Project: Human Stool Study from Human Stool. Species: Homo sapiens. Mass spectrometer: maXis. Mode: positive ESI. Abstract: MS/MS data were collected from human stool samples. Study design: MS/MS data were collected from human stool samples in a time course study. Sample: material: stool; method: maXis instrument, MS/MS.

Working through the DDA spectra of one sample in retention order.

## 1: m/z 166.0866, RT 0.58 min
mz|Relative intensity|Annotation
91.054|6|C7H7+ (C2H5NO2 lost)
93.069|4|
102.045|4|
103.054|94|C8H7+ (CH5NO2 lost)
104.057|14|
107.049|3|
118.065|4|C8H8N+ (CH4O2 lost)
119.073|3|
120.081|100|C8H10N+ (CH2O2 lost)
121.084|14|
-> Composition C9H12NO2+; not identified further. Confidence 1.00.

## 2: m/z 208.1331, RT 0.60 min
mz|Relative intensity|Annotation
93.057|21|C6H7N+•
108.080|100|C7H10N+ (C5H8O2 lost)
109.081|11|
110.059|34|C6H8NO+ (C6H10O lost)
113.965|12|
128.049|10|C9H6N+ (C3H12O2 lost)
136.076|13|C8H10NO+ (C4H8O lost)
148.077|26|
159.092|11|
163.092|10|
164.071|21|C9H10NO2+ (C3H8 lost)
193.137|10|
206.116|16|
208.133|40|C12H18NO2+ precursor
-> Composition C12H18NO2+; not identified further. Confidence 0.99.

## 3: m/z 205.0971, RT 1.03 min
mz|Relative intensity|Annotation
115.053|35|C9H7+ (C2H6N2O2 lost)
117.057|26|C8H7N+•
118.065|100|C8H8N+ (piece *c1c[nH]c2ccccc12)
119.067|16|
130.065|13|C9H8N+ indolylmethyl (quinolinium)
132.081|40|C9H10N+ (piece *Cc1c[nH]c2ccccc12)
142.064|32|C10H8N+ (CH5NO2 lost)
143.072|46|C10H9N+•
144.080|67|C10H10N+ (CH3NO2 lost)
146.060|83|C9H8NO+ (C2H5NO lost)
159.091|23|C10H11N2+ tryptophan immonium
170.060|28|C11H8NO+ (H2O + NH3 lost)
178.049|8|
188.070|14|C11H10NO2+ (NH3 lost)
-> Level 2: Tryptophan | C11H12N2O2 | [M+H]+ | NC(Cc1c[nH]c2ccccc12)C(=O)O

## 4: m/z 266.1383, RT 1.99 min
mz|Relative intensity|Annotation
103.051|17|
119.070|13|C5H11O3+ (C9H9NO lost)
120.080|71|C8H10N+ (C6H10O4 lost)
121.089|14|C8H11N+•
129.069|11|C10H9+ (C4H11NO4 lost)
148.075|57|C9H10NO+ (C5H10O3 lost)
150.055|17|C8H8NO2+ (C6H12O2 lost)
168.062|11|
173.070|13|
180.101|100|C10H14NO2+ (C4H6O2 lost)
187.074|15|C12H11O2+ (C2H9NO2 lost)
221.129|21|
247.094|16|
266.141|21|C14H20NO4+ precursor
-> Composition C14H20NO4+; not identified further. Confidence 0.96.

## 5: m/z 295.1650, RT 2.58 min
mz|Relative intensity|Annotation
97.075|4|C5H9N2+ (C10H14O4 lost)
119.052|5|
121.074|7|
133.076|21|C8H9N2+ (C7H14O4 lost)
136.075|23|C8H10NO+ (C7H13NO3 lost)
137.091|4|C4H13N2O3+ (C11H10O lost)
149.103|4|
177.104|8|
194.116|5|C11H16NO2+ (C4H7NO2 lost)
195.112|85|C10H15N2O2+ (C5H8O2 lost)
196.115|17|
197.128|23|C10H17N2O2+ (C5H6O2 lost)
249.161|5|C14H21N2O2+ (CH2O2 lost)
295.165|100|C15H23N2O4+ precursor
-> Composition C15H23N2O4+; not identified further. Confidence 0.99.

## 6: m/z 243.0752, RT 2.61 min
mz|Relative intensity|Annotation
123.043|4|
142.064|6|C10H8N+ (C3H3NO3 lost)
168.067|6|
169.048|4|
169.077|8|
170.060|32|C11H8NO+ (C2H3NO2 lost)
171.061|4|
179.062|6|
196.062|4|
197.070|100|C12H9N2O+ (CH2O2 lost)
198.074|15|
215.081|81|C12H11N2O2+ (CO lost)
216.085|8|
225.067|4|
-> C13H11N2O3+; most likely C13H10N2O3 as [M+H]+. No structure assigned. Confidence 0.98.
Chance of each structure for C13H10N2O3 [M+H]+: 0.08 Cc1nc(C(=O)O)cc2c1[nH]c1ccc(O)cc12 (in silico); 0.04 5-(6-hydroxy-1H-indol-3-yl)-1H-pyrrole-2-carboxylic acid, O=C(O)c1ccc(-c2c[nH]c3cc(O)ccc23)[nH]1; 0.03 Cc1nc(C(=O)O)cc2c1[nH]c1cc(O)ccc12 (in silico); 0.03 5-(4-hydroxy-1H-indol-3-yl)-1H-pyrrole-2-carboxylic acid, O=C(O)c1ccc(-c2c[nH]c3cccc(O)c23)[nH]1; 0.82 something else

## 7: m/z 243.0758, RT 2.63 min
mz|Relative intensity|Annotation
115.052|4|
123.043|6|C7H7O2+ (C6H4N2O lost)
142.062|10|
146.060|5|C9H8NO+ (C4H3NO2 lost)
169.073|5|
170.059|54|C11H8NO+ (C2H3NO2 lost)
179.060|7|C12H7N2+ (CH2O2 + H2O lost)
180.065|5|
196.064|7|
197.070|100|C12H9N2O+ (CH2O2 lost)
198.073|18|
215.081|70|C12H11N2O2+ (CO lost)
216.083|13|
225.063|7|
-> C13H11N2O3+; most likely C13H10N2O3 as [M+H]+. No structure assigned. Confidence 0.97.
Chance of each structure for C13H10N2O3 [M+H]+: 0.08 Cc1nc(C(=O)O)cc2c1[nH]c1ccc(O)cc12 (in silico); 0.04 5-(6-hydroxy-1H-indol-3-yl)-1H-pyrrole-2-carboxylic acid, O=C(O)c1ccc(-c2c[nH]c3cc(O)ccc23)[nH]1; 0.03 Cc1nc(C(=O)O)cc2c1[nH]c1cc(O)ccc12 (in silico); 0.03 5-(4-hydroxy-1H-indol-3-yl)-1H-pyrrole-2-carboxylic acid, O=C(O)c1ccc(-c2c[nH]c3cccc(O)c23)[nH]1; 0.82 something else

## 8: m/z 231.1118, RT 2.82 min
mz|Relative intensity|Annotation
130.064|27|C9H8N+ indolylmethyl (quinolinium)
143.072|61|C10H9N+•
144.078|14|
146.059|14|C9H8NO+ (C4H7NO lost)
154.064|17|C11H8N+ (C2H7NO2 lost)
156.080|17|C11H10N+ (C2H5NO2 lost)
157.087|17|
158.096|100|C11H12N+ (C2H3NO2 lost)
159.097|17|
167.071|13|
168.080|35|C12H10N+ (CH5NO2 lost)
169.086|8|
188.068|7|
214.083|5|
-> C13H14N2O2, seen as [M+H]+. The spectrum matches Tetrahydroharman-3-carboxylic acid, CC1NC(C(=O)O)Cc2c1[nH]c1ccccc21 (MSI level 2).

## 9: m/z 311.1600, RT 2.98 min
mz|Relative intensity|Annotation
101.058|4|
111.054|7|C5H7N2O+
112.038|8|C5H6NO2+ (C10H17NO3 lost)
129.099|5|
137.067|3|
149.069|4|
175.085|6|C10H11N2O+ (C5H12O4 lost)
193.097|29|C10H13N2O2+ (C5H10O3 lost)
194.101|5|
211.107|34|C10H15N2O3+ (C5H8O2 lost)
212.108|7|
249.160|3|C14H21N2O2+ (CH2O3 lost)
293.149|12|C15H21N2O4+ (H2O lost)
311.159|100|C15H23N2O5+ precursor
-> Best ion formula, uncertain: C15H23N2O5+. Confidence 0.68.
Chance of each structure for C15H22N2O5 [M+H]+: 0.30 5-[[3-(4-carboxybutoxy)-2-pyridinyl]amino]pentanoic acid, O=C(O)CCCCNc1ncccc1OCCCCC(=O)O; 0.03 O=C(O)CCCCN(CCCCC(=O)O)c1ncccc1O (in silico); 0.67 something else

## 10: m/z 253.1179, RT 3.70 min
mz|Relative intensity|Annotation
115.958|9|
132.067|12|C8H8N2+•
146.085|9|
147.091|71|C9H11N2+ (C3H6O4 lost)
148.096|15|
161.107|100|C10H13N2+ (C2H4O4 lost)
162.112|18|
175.085|18|C10H11N2O+ (C2H6O3 lost)
189.103|17|C11H13N2O+ (CH2O2 + H2O lost)
207.112|72|C11H15N2O2+ (CH2O2 lost)
208.115|18|
217.098|14|C12H13N2O2+ (2 H2O lost)
235.106|64|C12H15N2O3+ (H2O lost)
236.110|10|
-> C12H17N2O4+; most likely C12H16N2O4 as [M+H]+. No structure assigned. Class: Diazines. Confidence 0.97.
Chance of each structure for C12H16N2O4 [M+H]+: 0.43 3-ethyl-2,5-pyrazinedipropanoic acid, CCc1nc(CCC(=O)O)cnc1CCC(=O)O; 0.11 Cc1nc(CCC(=O)O)c(C)nc1CCC(=O)O; 0.03 O=C(O)CCCc1cnc(CCCC(=O)O)cn1 (in silico); 0.43 something else

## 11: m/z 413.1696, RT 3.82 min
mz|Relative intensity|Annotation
132.080|11|C9H10N+
133.065|11|C9H9O+
144.080|17|C10H10N+
146.097|12|C10H12N+
172.076|19|C11H10NO+
190.086|88|C11H12NO2+
191.087|12|
217.096|14|C12H13N2O2+ (C10H12O4 lost)
235.106|9|C12H15N2O3+ (C10H10O3 lost)
245.091|31|C13H13N2O3+ (C9H12O3 lost)
247.105|9|
261.127|9|C19H17O+ (C3H8N2O5 lost)
291.097|100|C14H15N2O5+ (C8H10O lost)
292.102|16|
-> C22H25N2O6+; most likely C22H24N2O6 as [M+H]+. No structure assigned. Confidence 0.93.
Chance of each structure for C22H24N2O6 [M+H]+: 0.19 O=C(O)CN1C(=O)C(NC(CC(O)c2ccccc2)C(=O)O)CCc2ccccc21 (in silico); 0.81 something else

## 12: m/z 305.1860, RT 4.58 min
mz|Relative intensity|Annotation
95.085|6|C7H11+
108.081|17|C7H10N+ (C10H15NO3 lost)
120.081|10|C8H10N+ (C9H15NO3 lost)
121.088|12|C8H11N+•
122.095|4|
124.075|19|C7H10NO+ (C10H15NO2 lost)
138.091|26|C8H12NO+ (C9H13NO2 lost)
162.091|8|C10H12NO+ (C7H13NO2 lost)
166.085|11|C9H12NO2+ (C8H13NO lost)
167.093|6|
180.102|100|C10H14NO2+ (C7H11NO lost)
181.103|10|
245.164|14|C15H21N2O+ (C2H4O2 lost)
246.169|3|
-> Composition C17H25N2O3+; not identified further. Confidence 0.98.

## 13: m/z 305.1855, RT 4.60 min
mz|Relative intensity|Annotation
95.085|4|C7H11+
108.081|11|C7H10N+ (C10H15NO3 lost)
110.096|3|
120.080|11|C8H10N+ (C9H15NO3 lost)
121.088|9|
124.075|16|C7H10NO+ (C10H15NO2 lost)
138.090|20|C8H12NO+ (C9H13NO2 lost)
162.090|10|C10H12NO+ (C7H13NO2 lost)
166.085|13|C9H12NO2+ (C8H13NO lost)
167.093|5|
180.101|100|C10H14NO2+ (C7H11NO lost)
181.104|10|
217.170|3|
245.164|13|C15H21N2O+ (C2H4O2 lost)
-> Composition C17H25N2O3+; not identified further. Confidence 0.98.

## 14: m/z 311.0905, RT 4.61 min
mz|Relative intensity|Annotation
126.092|15|
147.043|10|C9H7O2+ (C9H8O3 lost)
166.084|8|
191.083|12|
195.078|9|
205.063|9|C15H9O+ (C3H6O4 lost)
223.074|100|C15H11O2+ (C3H4O3 lost)
224.078|30|
231.080|12|C17H11O+ (CH4O4 lost)
233.057|24|C16H9O2+ (C2H6O3 lost)
237.090|18|C16H13O2+ (C2H2O3 lost)
249.087|18|
251.069|51|C16H11O3+ (C2H4O2 lost)
252.071|16|
-> Composition C18H15O5+; not identified further. Confidence 0.99.

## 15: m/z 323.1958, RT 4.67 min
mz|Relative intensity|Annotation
108.080|87|C7H10N+
120.079|7|
121.087|9|C5H13O3+
124.075|16|C7H10NO+ (C10H17NO3 lost)
138.092|23|C8H12NO+ (C9H15NO3 lost)
150.090|9|C9H12NO+ (C8H15NO3 lost)
156.100|15|C8H14NO2+ (C9H13NO2 lost)
166.085|20|C9H12NO2+ (C8H15NO2 lost)
168.101|49|C9H14NO2+ (C8H13NO2 lost)
169.103|7|
180.101|100|C10H14NO2+ (C7H13NO2 lost)
181.102|15|
198.108|6|
245.163|22|C15H21N2O+ (C2H6O3 lost)
-> Best ion formula, uncertain: C17H27N2O4+. Confidence 0.64.

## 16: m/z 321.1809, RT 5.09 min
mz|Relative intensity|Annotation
108.080|87|C7H10N+
126.091|20|C7H12NO+ (C10H13NO3 lost)
134.095|12|C9H12N+ (C8H13NO4 lost)
136.075|92|C8H10NO+ (C9H15NO3 lost)
137.080|11|
150.091|100|C9H12NO+ (C8H13NO3 lost)
151.093|16|
168.101|71|C9H14NO2+ (C8H11NO2 lost)
169.104|9|
178.086|45|C10H12NO2+ (C7H13NO2 lost)
194.117|9|C11H16NO2+ (C6H9NO2 lost)
196.097|35|C10H14NO3+ (C7H11NO lost)
261.158|11|C15H21N2O2+ (C2H4O2 lost)
275.172|15|
-> C17H25N2O4+; most likely C17H24N2O4 as [M+H]+. No structure assigned. Confidence 0.88.

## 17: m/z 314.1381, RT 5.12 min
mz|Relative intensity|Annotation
91.055|5|
103.054|13|C8H7+
117.032|24|C8H5O+ (C10H15NO3 lost)
121.064|45|C8H9O+ (C10H11NO3 lost)
122.068|4|
123.043|4|
133.063|4|
145.028|75|C9H5O2+ (C9H15NO2 lost)
149.060|18|C9H9O2+ (C9H11NO2 lost)
151.077|4|
177.054|100|C10H9O3+ (C8H11NO lost)
178.056|9|
179.058|4|
194.079|5|
-> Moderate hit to feruloyltyramine, COc1cc(C=CC(=O)NCCc2ccc(O)cc2)ccc1O; C18H19NO4 as [M+H]+. The formula is firmer than the structure.

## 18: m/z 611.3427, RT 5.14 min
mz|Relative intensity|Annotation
180.101|6|C10H14NO2+
301.154|15|C17H21N2O3+
329.149|7|C18H21N2O4+
343.164|21|C19H23N2O4+
344.172|50|
345.176|13|
468.248|100|C26H34N3O5+ (C7H13NO2 lost)
469.251|37|
470.257|9|
486.257|5|C26H36N3O6+ (C7H11NO lost)
593.332|53|C33H45N4O6+ (H2O lost)
594.335|21|
595.337|6|
611.340|6|C33H47N4O7+ precursor
-> C33H47N4O7+; most likely C33H46N4O7 as [M+H]+. No structure assigned. Confidence 0.99.
Chance of each structure for C33H46N4O7 [M+H]+: 0.06 CCC1C(C=C2NC(Cc3[nH]c(CC4NC(=O)C(C(C)O)=C4C)c(C)c3CCC(=O)O)=C(CCC(=O)O)C2C)NC(=O)C1C; 0.06 CC=C1C(O)NC(Cc2[nH]c(C=c3[nH]c(=C(O)C4NC(=O)C(C)C4CC)c(C)c3CCC(=O)O)c(CCC(=O)O)c2C)C1C; 0.88 something else

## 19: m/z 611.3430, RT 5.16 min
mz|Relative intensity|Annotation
180.101|6|C10H14NO2+
301.153|16|C17H21N2O3+
329.149|10|C18H21N2O4+
331.164|4|C18H23N2O4+
343.165|24|C19H23N2O4+
344.171|52|C16H26NO7+
345.174|10|
468.248|100|C26H34N3O5+ (C7H13NO2 lost)
469.251|34|
470.255|6|
593.332|56|C33H45N4O6+ (H2O lost)
594.334|23|
595.335|5|
611.341|7|C33H47N4O7+ precursor
-> C33H47N4O7+; most likely C33H46N4O7 as [M+H]+. No structure assigned. Confidence 0.99.
Chance of each structure for C33H46N4O7 [M+H]+: 0.06 CCC1C(C=C2NC(Cc3[nH]c(CC4NC(=O)C(C(C)O)=C4C)c(C)c3CCC(=O)O)=C(CCC(=O)O)C2C)NC(=O)C1C; 0.06 CC=C1C(O)NC(Cc2[nH]c(C=c3[nH]c(=C(O)C4NC(=O)C(C)C4CC)c(C)c3CCC(=O)O)c(CCC(=O)O)c2C)C1C; 0.88 something else

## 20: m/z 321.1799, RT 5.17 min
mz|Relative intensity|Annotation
108.080|92|C7H10N+
122.097|13|C8H12N+ (C9H13NO4 lost)
126.093|15|
134.095|19|
136.075|54|C8H10NO+ (C9H15NO3 lost)
150.090|100|C9H12NO+ (C8H13NO3 lost)
162.095|15|
168.101|53|C9H14NO2+ (C8H11NO2 lost)
178.087|13|C10H12NO2+ (C7H13NO2 lost)
180.101|30|C10H14NO2+ (C7H11NO2 lost)
183.114|18|C9H15N2O2+ (C8H10O2 lost)
194.117|37|C11H16NO2+ (C6H9NO2 lost)
196.095|25|
275.178|13|
-> C17H25N2O4+; most likely C17H24N2O4 as [M+H]+. No structure assigned. Confidence 0.86.

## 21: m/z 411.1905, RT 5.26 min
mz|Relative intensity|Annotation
110.057|10|
131.070|12|C6H11O3+
137.061|10|
146.097|12|C10H12N+
164.071|19|C9H10NO2+
172.115|13|
180.100|34|C10H14NO2+
190.087|80|C11H12NO2+
191.089|18|
233.111|13|
351.170|100|C21H23N2O3+ (C2H4O2 lost)
352.174|20|
353.167|12|
411.192|13|C23H27N2O5+ precursor
-> C23H27N2O5+; most likely C23H26N2O5 as [M+H]+. No structure assigned. Confidence 0.91.
Chance of each structure for C23H26N2O5 [M+H]+: 0.17 COC(=O)C(CCc1ccccc1)NC1CCc2ccccc2N(CC(=O)O)C1=O (in silico); 0.04 O=C(O)CN1C(=O)C(NC(CCc2ccccc2)C(=O)O)CCCc2ccccc21; 0.79 something else

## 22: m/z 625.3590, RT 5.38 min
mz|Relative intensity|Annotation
180.101|6|C10H14NO2+
301.154|17|C17H21N2O3+
329.149|8|C18H21N2O4+
343.164|18|C19H23N2O4+
344.172|48|
345.175|11|
466.232|5|C26H32N3O5+ (C8H17NO2 lost)
468.249|100|
469.252|35|
470.256|8|
593.333|67|C33H45N4O6+ (CH4O lost)
594.335|28|
595.338|6|
622.025|5|
-> C34H49N4O7+; most likely C34H48N4O7 as [M+H]+. No structure assigned. Class: Tetrapyrroles and derivatives. Confidence 0.94.

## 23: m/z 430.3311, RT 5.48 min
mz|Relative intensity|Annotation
108.081|4|C7H10N+
128.070|23|C6H10NO2+
133.103|6|
138.091|4|C8H12NO+
140.106|5|C8H14NO+
156.103|5|
159.116|4|C12H15+
161.133|6|C12H17+
168.103|6|
255.210|5|C19H27+ (C8H17NO3 lost)
273.221|9|C19H29O+ (C8H15NO2 lost)
303.137|4|
412.322|5|C27H42NO2+ (H2O lost)
430.329|100|C27H44NO3+ precursor
-> Composition C27H44NO3+; not identified further. Confidence 0.96.

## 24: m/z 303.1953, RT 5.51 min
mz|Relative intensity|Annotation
117.069|53|C9H9+ (C10H18O3 lost)
131.085|31|C10H11+ (C9H16O3 lost)
133.099|30|
143.085|57|C11H11+ (C8H16O3 lost)
145.101|30|C11H13+ (C8H14O3 lost)
157.098|37|
159.115|73|C12H15+ (C7H12O3 lost)
180.102|53|
197.132|48|C15H17+ (C4H10O3 lost)
199.147|100|C15H19+ (C4H8O3 lost)
229.193|27|C17H25+ (C2H2O3 lost)
239.179|54|C18H23+ (CH2O2 + H2O lost)
257.189|73|C18H25O+ (CH2O2 lost)
285.183|37|C19H25O2+ (H2O lost)
-> Precursor ion composition C19H27O3+; no structure assigned.

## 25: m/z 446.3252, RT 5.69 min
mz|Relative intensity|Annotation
100.076|5|C5H10NO+
128.070|26|C6H10NO2+
140.106|3|
156.100|5|C8H14NO2+
161.131|6|C12H17+
180.103|4|
255.209|6|C19H27+ (C8H17NO4 lost)
271.204|7|C19H27O+ (C8H17NO3 lost)
273.221|9|C19H29O+ (C8H15NO3 lost)
325.153|8|
428.314|100|C27H42NO3+ (H2O lost)
429.318|29|
430.330|75|
431.333|20|
-> Composition C27H44NO4+; not identified further. Confidence 0.99.

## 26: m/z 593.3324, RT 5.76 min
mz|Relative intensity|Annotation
285.158|9|C17H21N2O2+
299.175|48|C18H23N2O2+
300.182|100|C18H24N2O2+•
301.185|21|
344.173|5|C22H22N3O+
345.178|32|
346.183|5|
425.266|28|
426.271|8|
468.249|12|C26H34N3O5+ (C7H11NO lost)
469.250|6|
470.264|41|C26H36N3O5+ (C7H9NO lost)
471.268|11|
593.331|32|C33H45N4O6+ precursor
-> C33H45N4O6+; most likely C33H44N4O6 as [M+H]+. No structure assigned. Confidence 0.95.
Chance of each structure for C33H44N4O6 [M+H]+: 0.49 Urobilinogen, CCC1=C(C)C(Cc2[nH]c(Cc3[nH]c(CC4NC(=O)C(C)=C4CC)c(C)c3CCC(=O)O)c(CCC(=O)O)c2C)NC1=O; 0.04 CCC=C(C)C(Cc1[nH]c(C=C2N=C(CC3NC(=O)C(C)=C3CC)C(C)=C2CCC(=O)O)c(CCC(=O)O)c1C)NC=O; 0.47 something else

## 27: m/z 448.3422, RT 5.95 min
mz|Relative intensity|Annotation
128.068|11|
156.103|15|
161.134|19|
180.102|22|C10H14NO2+
255.211|15|C19H27+ (C8H19NO4 lost)
273.219|32|C19H29O+ (C8H17NO3 lost)
325.156|18|
383.286|8|
401.303|8|C26H41O3+ (CH5NO lost)
412.316|9|
428.315|10|
430.330|100|C27H44NO3+ (H2O lost)
431.333|24|
448.340|17|C27H46NO4+ precursor
-> Composition C27H46NO4+; not identified further. Class: Steroids and steroid derivatives. Confidence 0.98.

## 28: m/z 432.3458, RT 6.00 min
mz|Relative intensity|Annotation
112.075|28|C6H10NO+
124.109|7|
126.089|6|
133.102|6|C10H13+
140.107|7|C8H14NO+
145.101|10|C11H13+
161.130|10|
162.126|9|C11H16N+
180.104|8|
255.206|8|
273.219|18|C19H29O+ (C8H17NO2 lost)
414.335|100|C27H44NO2+ (H2O lost)
415.342|34|
432.346|39|C27H46NO3+ precursor
-> C27H46NO3+; most likely C27H45NO3 as [M+H]+. No structure assigned. Class: Steroids and steroid derivatives. Confidence 0.90.
Chance of each structure for C27H45NO3 [M+H]+: 0.35 CC1CNC2C(C)C3C(CC4C5CCC6CC(O)CCC6(C)C5CCC43C)OC2(O)C1; 0.06 CC1CNC2(CC1O)OC1CC3C4CCC5CC(O)CCC5(C)C4CCC3(C)C1C2C; 0.03 Peimine, CC1CCC2N(C1)CC1C3CC4C(CC(O)C5CC(O)CCC54C)C3CCC1C2(C)O; 0.56 something else

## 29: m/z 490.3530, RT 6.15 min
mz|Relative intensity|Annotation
121.064|7|C8H9O+
161.097|6|C11H13O+
161.133|19|C12H17+
255.210|26|C19H27+
273.221|58|C19H29O+
274.223|11|
383.294|32|C26H39O2+ (C3H9NO3 lost)
384.299|9|
412.321|35|C27H42NO2+ (C2H6O3 lost)
413.323|10|
430.331|100|C27H44NO3+ (C2H4O2 lost)
431.334|31|
472.340|20|C29H46NO4+ (H2O lost)
490.354|48|C29H48NO5+ precursor
-> C29H48NO5+; most likely C29H47NO5 as [M+H]+. No structure assigned. Class: Steroids and steroid derivatives. Confidence 0.94.
Chance of each structure for C29H47NO5 [M+H]+: 0.15 CC(=O)OC1CC(CO)CNC12OC1CC3C4CCC5CC(O)CCC5(C)C4CCC3(C)C1C2C (in silico); 0.03 CC(=O)OC1CCC2(C)C(CCC3C2CCC2(C)C3CC3OC4(NCC(CO)CC4O)C(C)C32)C1 (in silico); 0.82 something else

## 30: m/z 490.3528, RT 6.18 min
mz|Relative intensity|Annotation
121.065|7|C8H9O+
161.096|7|C11H13O+
161.132|20|C12H17+
255.210|19|C19H27+
273.221|58|C19H29O+
274.225|12|
383.294|26|C26H39O2+ (C3H9NO3 lost)
384.297|9|
412.321|33|C27H42NO2+ (C2H6O3 lost)
413.323|11|
430.331|100|C27H44NO3+ (C2H4O2 lost)
431.334|32|
472.341|18|C29H46NO4+ (H2O lost)
490.351|45|C29H48NO5+ precursor
-> C29H48NO5+; most likely C29H47NO5 as [M+H]+. No structure assigned. Confidence 0.94.
Chance of each structure for C29H47NO5 [M+H]+: 0.15 CC(=O)OC1CC(CO)CNC12OC1CC3C4CCC5CC(O)CCC5(C)C4CCC3(C)C1C2C (in silico); 0.03 CC(=O)OC1CCC2(C)C(CCC3C2CCC2(C)C3CC3OC4(NCC(CO)CC4O)C(C)C32)C1 (in silico); 0.82 something else
